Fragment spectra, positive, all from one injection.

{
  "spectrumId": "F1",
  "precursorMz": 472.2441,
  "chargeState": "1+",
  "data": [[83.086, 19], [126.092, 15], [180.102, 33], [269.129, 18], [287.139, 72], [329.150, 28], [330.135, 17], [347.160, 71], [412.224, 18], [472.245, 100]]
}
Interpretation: Likely formula C25H33N3O6 ([M+H]+, ion C25H34N3O6+). Class: Tetrapyrroles and derivatives. (p = 0.90). Retention 244 s.
Annotated peaks: 472.245 = precursor | 412.224 = C23H30N3O4+ loss of C2H4O2 | 347.160 = C18H23N2O5+ | 330.135 = C18H20NO5+ | 329.150 = C18H21N2O4+ | 287.139 = C16H19N2O3+ | 269.129 = C16H17N2O2+ | 180.102 = C10H14NO2+ | 126.092 = C7H12NO+ | 83.086 = C6H11+

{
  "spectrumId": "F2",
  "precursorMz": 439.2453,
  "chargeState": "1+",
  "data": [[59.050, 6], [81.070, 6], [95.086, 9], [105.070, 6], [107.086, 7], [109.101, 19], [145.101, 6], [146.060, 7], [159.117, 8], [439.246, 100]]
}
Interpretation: Ion formula C25H36NaO5+; adduct and structure open. Another ion of the same compound would help confirm this. (p = 0.96). Retention 259 s.
Annotated peaks: 439.246 = precursor | 159.117 = C12H15+ | 145.101 = C11H13+ | 109.101 = C8H13+ | 107.086 = C8H11+ | 105.070 = C8H9+ | 95.086 = C7H11+ | 81.070 = C6H9+ | 59.050 = C3H7O+

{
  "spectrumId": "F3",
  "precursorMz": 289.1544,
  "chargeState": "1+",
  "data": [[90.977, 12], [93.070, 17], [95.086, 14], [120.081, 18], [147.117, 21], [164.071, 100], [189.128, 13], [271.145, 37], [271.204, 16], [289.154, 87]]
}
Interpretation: Ion formula C16H21N2O3+; adduct and structure open. (p = 0.97). Retention 259 s.
Annotated peaks: 289.154 = precursor | 271.145 = C16H19N2O2+ loss of H2O | 189.128 = C13H17O+ | 164.071 = C9H10NO2+ | 147.117 = C11H15+ | 120.081 = C8H10N+ | 95.086 = C7H11+ | 93.070 = C7H9+

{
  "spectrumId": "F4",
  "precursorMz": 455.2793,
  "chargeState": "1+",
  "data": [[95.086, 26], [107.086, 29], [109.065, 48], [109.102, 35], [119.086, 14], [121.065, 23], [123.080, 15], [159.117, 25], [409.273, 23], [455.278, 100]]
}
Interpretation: Ion formula C28H39O5+; adduct and structure open. (p = 0.93). Retention 272 s.
Annotated peaks: 455.278 = precursor | 409.273 = C27H37O3+ loss of CH2O2 | 159.117 = C12H15+ | 123.080 = C8H11O+ | 121.065 = C8H9O+ | 119.086 = C9H11+ | 109.102 = C8H13+ | 109.065 = C7H9O+ | 107.086 = C8H11+ | 95.086 = C7H11+

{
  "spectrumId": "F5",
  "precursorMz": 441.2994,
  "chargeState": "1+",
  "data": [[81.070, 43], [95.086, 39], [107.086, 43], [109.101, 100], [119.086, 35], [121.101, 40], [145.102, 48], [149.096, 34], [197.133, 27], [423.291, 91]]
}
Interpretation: Ion formula probably C28H41O4+. (p = 0.76). Retention 279 s.
Annotated peaks: 423.291 = C28H39O3+ loss of H2O | 197.133 = C15H17+ | 149.096 = C10H13O+ | 145.102 = C11H13+ | 121.101 = C9H13+ | 119.086 = C9H11+ | 109.101 = C8H13+ | 107.086 = C8H11+ | 95.086 = C7H11+ | 81.070 = C6H9+

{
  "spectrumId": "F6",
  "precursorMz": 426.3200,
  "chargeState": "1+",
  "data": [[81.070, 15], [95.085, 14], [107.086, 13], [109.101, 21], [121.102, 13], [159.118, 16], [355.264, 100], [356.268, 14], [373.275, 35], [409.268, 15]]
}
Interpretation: Likely formula C24H40O5 ([M+NH4]+, ion C24H44NO5+). Class: Steroids and steroid derivatives. (p = 0.92). Retention 297 s.
Annotated peaks: 373.275 = C24H37O3+ loss of 2 H2O + NH3 | 355.264 = C24H35O2+ loss of H9NO3 | 159.118 = C12H15+ | 121.102 = C9H13+ | 109.101 = C8H13+ | 107.086 = C8H11+ | 95.085 = C7H11+ | 81.070 = C6H9+

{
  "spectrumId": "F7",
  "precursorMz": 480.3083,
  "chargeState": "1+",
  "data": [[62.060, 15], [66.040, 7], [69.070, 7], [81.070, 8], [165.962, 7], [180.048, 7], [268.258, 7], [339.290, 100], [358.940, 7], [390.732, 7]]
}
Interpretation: [M+H]+ of LPE 18:1, C23H46NO7P (rule-based lipid annotation). Retention 380 s.
Annotated peaks: 339.290 = C21H39O3+ | 81.070 = C6H9+ | 69.070 = C5H9+ | 62.060 = C2H8NO+

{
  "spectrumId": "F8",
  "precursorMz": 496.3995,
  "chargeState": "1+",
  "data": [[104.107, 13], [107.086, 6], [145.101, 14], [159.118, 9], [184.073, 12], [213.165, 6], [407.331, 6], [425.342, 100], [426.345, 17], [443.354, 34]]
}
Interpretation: Ion formula C29H54NO5+; adduct and structure open. Class: Steroids and steroid derivatives. (p = 0.99). Retention 388 s.
Annotated peaks: 443.354 = C29H47O3+ loss of 2 H2O + NH3 | 425.342 = C29H45O2+ loss of H9NO3 | 407.331 = C29H43O+ loss of H11NO4 | 213.165 = C16H21+ | 184.073 = C9H12O4+• | 145.101 = C11H13+ | 107.086 = C8H11+

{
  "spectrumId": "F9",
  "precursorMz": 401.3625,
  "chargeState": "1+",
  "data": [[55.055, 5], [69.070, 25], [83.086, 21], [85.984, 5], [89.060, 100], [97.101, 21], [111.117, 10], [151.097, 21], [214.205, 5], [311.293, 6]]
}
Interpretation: Likely formula C24H48O4 ([M+H]+, ion C24H49O4+). Class: Organooxygen compounds. (p = 0.96). Retention 524 s.
Candidates for C24H48O4 [M+H]+, with the chance of each: 2-[2-[2-[(Z)-octadec-9-enoxy]ethoxy]ethoxy]ethanol, CCCCCCCCC=CCCCCCCCCOCCOCCOCCO (47%) | not listed (53%)
Annotated peaks: 151.097 = C6H15O4+ | 111.117 = C8H15+ | 97.101 = C7H13+ | 83.086 = C6H11+ | 69.070 = C5H9+ | 55.055 = C4H7+

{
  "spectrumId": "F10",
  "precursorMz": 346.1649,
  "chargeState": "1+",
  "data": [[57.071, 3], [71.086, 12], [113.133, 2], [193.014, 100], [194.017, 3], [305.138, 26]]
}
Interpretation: Ion formula probably C19H24NO5+. Another ion of the same compound would help confirm this. (p = 0.55). Retention 612 s.
Annotated peaks: 305.138 = C17H21O5+ loss of C2H3N | 193.014 = C9H5O5+ | 71.086 = C5H11+

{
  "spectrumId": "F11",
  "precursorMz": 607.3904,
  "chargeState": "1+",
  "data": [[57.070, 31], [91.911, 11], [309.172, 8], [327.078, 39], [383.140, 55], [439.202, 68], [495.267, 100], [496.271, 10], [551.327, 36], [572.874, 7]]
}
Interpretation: Likely formula C38H55O4P ([M+H]+, ion C38H56O4P+). Class: Organic phosphoric acids and derivatives. (p = 0.95). Retention 636 s.
Candidates for C38H55O4P [M+H]+, with the chance of each: CC(C)(C)c1ccc(OP(=O)(Oc2ccc(C(C)(C)C)cc2C(C)(C)C)Oc2ccc(C(C)(C)C)cc2C(C)(C)C)cc1 (in silico) (15%) | (2-tert-butylphenyl) bis(2,4-ditert-butylphenyl) phosphate, CC(C)(C)c1ccc(OP(=O)(Oc2ccccc2C(C)(C)C)Oc2ccc(C(C)(C)C)cc2C(C)(C)C)c(C(C)(C)C)c1 (14%) | not listed (71%)
Annotated peaks: 551.327 = C34H48O4P+ loss of C4H8 | 495.267 = C30H40O4P+ | 383.140 = C22H24O4P+ | 327.078 = C18H16O4P+ | 57.070 = C4H9+

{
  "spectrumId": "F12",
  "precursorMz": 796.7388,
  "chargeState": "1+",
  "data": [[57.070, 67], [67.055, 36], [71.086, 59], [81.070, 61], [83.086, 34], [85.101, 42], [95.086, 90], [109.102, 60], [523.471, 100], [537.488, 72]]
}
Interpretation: [M+NH4]+ of TG 46:0, C49H94O6 (rule-based lipid annotation). Retention 668 s.
Annotated peaks: 537.488 = C34H65O4+ | 523.471 = C33H63O4+ | 109.102 = C8H13+ | 95.086 = C7H11+ | 85.101 = C6H13+ | 83.086 = C6H11+ | 81.070 = C6H9+ | 71.086 = C5H11+ | 67.055 = C5H7+ | 57.070 = C4H9+

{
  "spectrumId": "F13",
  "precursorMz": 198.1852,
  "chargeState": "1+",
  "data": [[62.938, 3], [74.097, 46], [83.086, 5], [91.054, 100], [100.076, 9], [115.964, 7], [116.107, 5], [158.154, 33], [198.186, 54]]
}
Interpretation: Likely formula C12H23NO ([M+H]+, ion C12H24NO+). (p = 0.79). Retention 683 s.
Annotated peaks: 198.186 = precursor | 158.154 = C9H20NO+ loss of C3H4 | 116.107 = C6H14NO+ loss of C6H10 | 100.076 = C5H10NO+ loss of C7H14 | 91.054 = C7H7+ | 83.086 = C6H11+ | 74.097 = C4H12N+

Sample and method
Organism: Rattus norvegicus
Mass spectrometer: Q Exactive
Preparation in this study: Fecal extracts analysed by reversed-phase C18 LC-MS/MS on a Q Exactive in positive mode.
Setting: normal light-dark cycle
Treatment: prebiotic diet
Material: feces
Dataset: ONR Primary - Rat - fecal
